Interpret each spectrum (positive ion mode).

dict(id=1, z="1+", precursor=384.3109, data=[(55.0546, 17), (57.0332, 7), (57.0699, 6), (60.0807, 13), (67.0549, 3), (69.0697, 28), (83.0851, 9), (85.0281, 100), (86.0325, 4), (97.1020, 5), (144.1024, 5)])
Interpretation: Composition C22H42NO4+; not identified further. Confidence 1.00. Observed at 71 s.
Annotated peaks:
- 144.1024 C7H14NO2+
- 97.1020 C7H13+
- 85.0281 C4H5O2+
- 83.0851 C6H11+
- 69.0697 C5H9+
- 60.0807 C3H10N+
- 57.0699 C4H9+
- 57.0332 C3H5O+
- 55.0546 C4H7+

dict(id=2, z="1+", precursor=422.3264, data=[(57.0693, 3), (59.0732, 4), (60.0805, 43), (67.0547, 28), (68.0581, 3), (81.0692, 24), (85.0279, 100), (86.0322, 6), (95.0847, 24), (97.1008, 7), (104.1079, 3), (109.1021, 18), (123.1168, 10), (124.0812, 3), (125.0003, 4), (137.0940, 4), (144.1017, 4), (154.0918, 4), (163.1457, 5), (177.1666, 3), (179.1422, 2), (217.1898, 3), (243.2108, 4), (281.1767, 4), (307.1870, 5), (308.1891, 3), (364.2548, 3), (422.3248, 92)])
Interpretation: Composition C25H44NO4+; not identified further. Confidence 1.00. Observed at 82 s.
Annotated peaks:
- 422.3248 C25H44NO4+ (precursor)
- 144.1017 C7H14NO2+
- 123.1168 C9H15+
- 109.1021 C8H13+
- 97.1008 C7H13+
- 95.0847 C7H11+
- 85.0279 C4H5O2+
- 81.0692 C6H9+
- 67.0547 C5H7+
- 60.0805 C3H10N+

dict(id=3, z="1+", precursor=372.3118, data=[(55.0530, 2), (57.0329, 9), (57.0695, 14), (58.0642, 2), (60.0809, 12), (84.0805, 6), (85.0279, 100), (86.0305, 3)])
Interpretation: [M+H]+ of CAR 14:0, C21H41NO4; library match, given at the level the spectrum supports. Observed at 83 s.
Annotated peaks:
- 85.0279 C4H5O2+
- 84.0805 C5H10N+
- 60.0809 C3H10N+
- 57.0695 C4H9+
- 57.0329 C3H5O+

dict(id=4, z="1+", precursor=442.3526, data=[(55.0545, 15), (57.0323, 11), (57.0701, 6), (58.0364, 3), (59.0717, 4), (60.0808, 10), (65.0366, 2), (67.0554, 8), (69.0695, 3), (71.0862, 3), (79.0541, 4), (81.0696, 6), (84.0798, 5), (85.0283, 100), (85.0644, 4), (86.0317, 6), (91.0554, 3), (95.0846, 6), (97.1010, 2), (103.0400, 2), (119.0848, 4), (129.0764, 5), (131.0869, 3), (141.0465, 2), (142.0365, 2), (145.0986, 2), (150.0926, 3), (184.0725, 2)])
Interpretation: [M+H]+ of CAR 18:1;O, C25H47NO5 (rule-based lipid annotation). Only the carbons, unsaturation and extra oxygens of the chain are known. Observed at 87 s.
Annotated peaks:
- 95.0846 C7H11+
- 85.0283 C4H5O2+
- 84.0798 C5H10N+
- 81.0696 C6H9+
- 79.0541 C6H7+
- 60.0808 C3H10N+
- 57.0701 C4H9+
- 55.0545 C4H7+

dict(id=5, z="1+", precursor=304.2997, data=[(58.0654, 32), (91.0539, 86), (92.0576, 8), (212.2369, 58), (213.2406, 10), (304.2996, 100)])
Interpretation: Composition C21H38N+; not identified further. Likely class: Benzene and substituted derivatives. Confidence 1.00. Observed at 88 s.
Annotated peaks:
- 304.2996 C21H38N+ (precursor)
- 212.2369 C14H30N+ (C7H8 lost)
- 91.0539 C7H7+
- 58.0654 C3H8N+

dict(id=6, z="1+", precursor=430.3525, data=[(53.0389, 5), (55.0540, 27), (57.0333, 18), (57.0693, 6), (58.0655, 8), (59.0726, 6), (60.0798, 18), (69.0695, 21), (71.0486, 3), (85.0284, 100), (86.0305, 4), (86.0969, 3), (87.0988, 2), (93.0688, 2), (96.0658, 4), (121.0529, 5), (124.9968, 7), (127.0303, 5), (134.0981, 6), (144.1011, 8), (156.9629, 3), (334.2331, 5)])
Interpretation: Fragments are those of a acylcarnitine. Mass fits CAR 17:0;O, C24H47NO5, as [M+H]+. Observed at 92 s.
Annotated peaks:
- 144.1011 C7H14NO2+
- 85.0284 C4H5O2+
- 69.0695 C5H9+
- 60.0798 C3H10N+
- 58.0655 C3H8N+
- 57.0693 C4H9+
- 57.0333 C3H5O+
- 55.0540 C4H7+
- 53.0389 C4H5+

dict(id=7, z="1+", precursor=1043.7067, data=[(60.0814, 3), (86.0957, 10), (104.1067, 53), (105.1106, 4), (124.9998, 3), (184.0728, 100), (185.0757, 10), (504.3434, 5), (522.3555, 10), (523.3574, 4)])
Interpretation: Composition C52H105N2O14P2+; not identified further. Likely class: Glycerophospholipids. Confidence 0.99. Observed at 183 s.
Annotated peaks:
- 504.3434 C26H51NO6P+
- 184.0728 C5H15NO4P+
- 104.1067 C5H14NO+
- 86.0957 C5H12N+

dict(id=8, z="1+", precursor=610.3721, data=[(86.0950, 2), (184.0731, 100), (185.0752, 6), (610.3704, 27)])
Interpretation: Composition C29H57NO10P+; not identified further. Confidence 0.99. Observed at 190 s.
Annotated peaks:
- 610.3704 C29H57NO10P+ (precursor)
- 184.0731 C5H15NO4P+

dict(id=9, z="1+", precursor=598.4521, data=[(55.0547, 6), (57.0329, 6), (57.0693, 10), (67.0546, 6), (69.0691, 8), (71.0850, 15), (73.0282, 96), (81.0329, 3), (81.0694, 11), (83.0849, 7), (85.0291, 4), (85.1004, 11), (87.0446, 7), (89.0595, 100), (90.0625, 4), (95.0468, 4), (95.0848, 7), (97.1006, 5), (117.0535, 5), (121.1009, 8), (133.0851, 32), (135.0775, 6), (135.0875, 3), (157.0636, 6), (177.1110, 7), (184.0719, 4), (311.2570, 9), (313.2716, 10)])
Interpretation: Ion C30H64NO10+, likely [M+NH4]+ of C30H60O10; structure open. Confidence 0.92. Observed at 392 s.
Candidates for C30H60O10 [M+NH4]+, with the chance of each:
- 0.47 CCCCCCCCCCCCCC(=O)OCCOCCOCCOCCOCCOCCOCCOCCO
- 0.53 other
Annotated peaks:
- 311.2570 C19H35O3+
- 177.1110 C8H17O4+
- 133.0851 C6H13O3+
- 121.1009 C9H13+
- 97.1006 C7H13+
- 95.0848 C7H11+
- 89.0595 C4H9O2+
- 87.0446 C4H7O2+
- 85.1004 C6H13+
- 83.0849 C6H11+
- 81.0694 C6H9+
- 73.0282 C3H5O2+
- 71.0850 C5H11+
- 69.0691 C5H9+
- 67.0546 C5H7+
- 57.0693 C4H9+
- 57.0329 C3H5O+
- 55.0547 C4H7+

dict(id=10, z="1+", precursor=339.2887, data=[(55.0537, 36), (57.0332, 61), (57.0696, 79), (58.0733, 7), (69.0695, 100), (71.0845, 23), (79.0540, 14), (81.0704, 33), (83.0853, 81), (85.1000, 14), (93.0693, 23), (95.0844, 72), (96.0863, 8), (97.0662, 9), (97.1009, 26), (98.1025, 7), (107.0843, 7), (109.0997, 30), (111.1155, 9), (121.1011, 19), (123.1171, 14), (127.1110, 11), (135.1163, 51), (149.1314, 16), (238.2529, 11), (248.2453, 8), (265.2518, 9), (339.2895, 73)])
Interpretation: Ion C21H39O3+, likely [M+H-H2O]+ of C21H40O4; structure open. Confidence 0.96. Observed at 393 s.
Annotated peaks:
- 339.2895 C21H39O3+ (precursor)
- 265.2518 C18H33O+ (C3H6O2 lost)
- 149.1314 C11H17+
- 135.1163 C10H15+
- 127.1110 C8H15O+
- 123.1171 C9H15+
- 121.1011 C9H13+
- 97.1009 C7H13+
- 93.0693 C7H9+
- 83.0853 C6H11+
- 81.0704 C6H9+
- 79.0540 C6H7+
- 69.0695 C5H9+
- 57.0696 C4H9+
- 57.0332 C3H5O+
- 55.0537 C4H7+

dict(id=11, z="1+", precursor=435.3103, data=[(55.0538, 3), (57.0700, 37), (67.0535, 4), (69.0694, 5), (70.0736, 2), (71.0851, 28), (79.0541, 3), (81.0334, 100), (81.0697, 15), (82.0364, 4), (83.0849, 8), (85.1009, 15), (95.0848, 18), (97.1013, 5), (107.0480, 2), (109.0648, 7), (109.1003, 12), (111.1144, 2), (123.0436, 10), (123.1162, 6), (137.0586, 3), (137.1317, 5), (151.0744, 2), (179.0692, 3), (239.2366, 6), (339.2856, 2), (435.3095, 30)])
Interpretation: Composition C26H43O5+; not identified further. Confidence 0.98. Observed at 412 s.
Annotated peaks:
- 435.3095 C26H43O5+ (precursor)
- 239.2366 C16H31O+
- 137.1317 C10H17+
- 123.1162 C9H15+
- 123.0436 C7H7O2+
- 109.1003 C8H13+
- 109.0648 C7H9O+
- 97.1013 C7H13+
- 95.0848 C7H11+
- 85.1009 C6H13+
- 83.0849 C6H11+
- 81.0697 C6H9+
- 81.0334 C5H5O+
- 71.0851 C5H11+
- 69.0694 C5H9+
- 57.0700 C4H9+

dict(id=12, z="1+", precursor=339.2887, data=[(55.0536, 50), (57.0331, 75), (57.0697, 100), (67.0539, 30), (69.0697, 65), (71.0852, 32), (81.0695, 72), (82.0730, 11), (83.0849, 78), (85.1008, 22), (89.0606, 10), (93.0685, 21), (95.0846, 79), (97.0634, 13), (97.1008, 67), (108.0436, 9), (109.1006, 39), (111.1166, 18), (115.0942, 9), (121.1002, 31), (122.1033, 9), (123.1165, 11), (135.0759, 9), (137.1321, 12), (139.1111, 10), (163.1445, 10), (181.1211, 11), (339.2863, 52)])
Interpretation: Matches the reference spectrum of MG 18:1: C21H40O4, ion [M+H-H2O]+. Observed at 419 s.
Annotated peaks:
- 339.2863 C21H39O3+ (precursor)
- 139.1111 C9H15O+
- 137.1321 C10H17+
- 123.1165 C9H15+
- 121.1002 C9H13+
- 111.1166 C8H15+
- 109.1006 C8H13+
- 97.1008 C7H13+
- 95.0846 C7H11+
- 85.1008 C6H13+
- 83.0849 C6H11+
- 81.0695 C6H9+
- 71.0852 C5H11+
- 69.0697 C5H9+
- 67.0539 C5H7+
- 57.0697 C4H9+
- 57.0331 C3H5O+
- 55.0536 C4H7+

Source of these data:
Species: Tunicata
Instrument: 6545 Q-TOF LC/MS
Preparation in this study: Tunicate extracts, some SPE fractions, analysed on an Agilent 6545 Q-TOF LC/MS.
Method: Agilent 6545 Q-TOF LC/MS
Material: tunicate
Project: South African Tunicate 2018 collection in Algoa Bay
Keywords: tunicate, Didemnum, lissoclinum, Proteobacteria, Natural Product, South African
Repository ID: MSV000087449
